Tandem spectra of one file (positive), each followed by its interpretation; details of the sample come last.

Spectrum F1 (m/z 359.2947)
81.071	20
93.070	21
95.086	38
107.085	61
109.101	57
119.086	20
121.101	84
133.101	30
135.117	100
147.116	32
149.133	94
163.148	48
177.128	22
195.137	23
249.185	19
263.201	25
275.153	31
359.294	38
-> Ion formula C24H39O2+; adduct and structure open. Class: Steroids and steroid derivatives. Estimated probability 1.00. Retention time: 444 s.
Peaks:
  359.294 C24H39O2+ (precursor)
  263.201 C17H27O2+ loss of C7H12
  249.185 C16H25O2+
  177.128 C12H17O+
  163.148 C12H19+
  149.133 C11H17+
  147.116 C11H15+
  135.117 C10H15+
  133.101 C10H13+
  121.101 C9H13+
  119.086 C9H11+
  109.101 C8H13+
  107.085 C8H11+
  95.086 C7H11+
  93.070 C7H9+
  81.071 C6H9+

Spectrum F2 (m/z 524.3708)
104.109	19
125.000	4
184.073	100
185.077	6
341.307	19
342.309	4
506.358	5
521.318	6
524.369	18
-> Fragments are those of a lysophosphatidylcholine. Mass fits LPC 18:0, C26H54NO7P, as [M+H]+. Branching and the place of the chain on the backbone are not determined. Retention time: 457 s.
Peaks:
  524.369 C26H55NO7P+ (precursor)
  506.358 C26H53NO6P+ loss of H2O
  341.307 C21H41O3+
  184.073 C5H15NO4P+
  125.000 C2H6O4P+

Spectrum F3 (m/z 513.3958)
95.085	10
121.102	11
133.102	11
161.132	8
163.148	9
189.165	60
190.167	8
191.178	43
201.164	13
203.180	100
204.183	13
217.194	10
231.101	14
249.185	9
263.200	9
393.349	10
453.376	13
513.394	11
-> Ion formula C33H53O4+; adduct and structure open. Class: Prenol lipids. Estimated probability 1.00. Retention time: 619 s.
Peaks:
  513.394 C33H53O4+ (precursor)
  453.376 C31H49O2+ loss of C2H4O2
  263.200 C17H27O2+
  249.185 C16H25O2+
  231.101 C14H15O3+
  217.194 C16H25+
  203.180 C15H23+
  201.164 C15H21+
  189.165 C14H21+
  163.148 C12H19+
  161.132 C12H17+
  133.102 C10H13+
  121.102 C9H13+
  95.085 C7H11+

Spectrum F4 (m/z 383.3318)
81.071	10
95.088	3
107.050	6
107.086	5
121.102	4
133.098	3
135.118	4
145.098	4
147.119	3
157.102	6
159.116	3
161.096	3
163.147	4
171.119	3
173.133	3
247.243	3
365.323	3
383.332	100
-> Ion formula C27H43O+; adduct and structure open. Estimated probability 1.00. Retention time: 640 s.
Ranked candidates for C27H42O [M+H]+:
  3,5-cholestadien-7-one, CC(C)CCCC(C)C1CCC2C3C(=O)C=C4C=CCCC4(C)C3CCC12C: 0.30
  CC(C)CCCC(C)C1CCC2C3=CC=C4CC(=O)CCC4(C)C3CCC21C: 0.27
  other: 0.43
Peaks:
  383.332 C27H43O+ (precursor)
  365.323 C27H41+ loss of H2O
  247.243 C18H31+
  173.133 C13H17+
  161.096 C11H13O+
  157.102 C12H13+
  135.118 C10H15+
  121.102 C9H13+
  107.086 C8H11+
  107.050 C7H7O+
  81.071 C6H9+

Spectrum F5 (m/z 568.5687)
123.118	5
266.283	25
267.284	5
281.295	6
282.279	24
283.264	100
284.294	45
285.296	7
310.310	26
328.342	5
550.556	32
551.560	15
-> Ion formula C36H74NO3+; adduct and structure open. Estimated probability 0.97. Retention time: 743 s.
Peaks:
  550.556 C36H72NO2+ loss of H2O
  310.310 C20H40NO+
  284.294 C18H38NO+
  283.264 C18H35O2+
  282.279 C18H36NO+
  266.283 C18H36N+

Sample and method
Species: Homo sapiens
Acquired on: maXis
Preparation in this study: Standard methanol extraction of feces; C18 reversed-phase UHPLC; Bruker maXis Impact Q-TOF, positive mode LC-MS/MS.
Study design: Untargeted LC-MS/MS metabolomics of human fecal samples extracted with methanol.
Run details: extract: methanol; method: C18 RP-UHPLC, positive mode, maXis Impact; material: feces
Project: DDW fecal samples
Tags: human, fecal
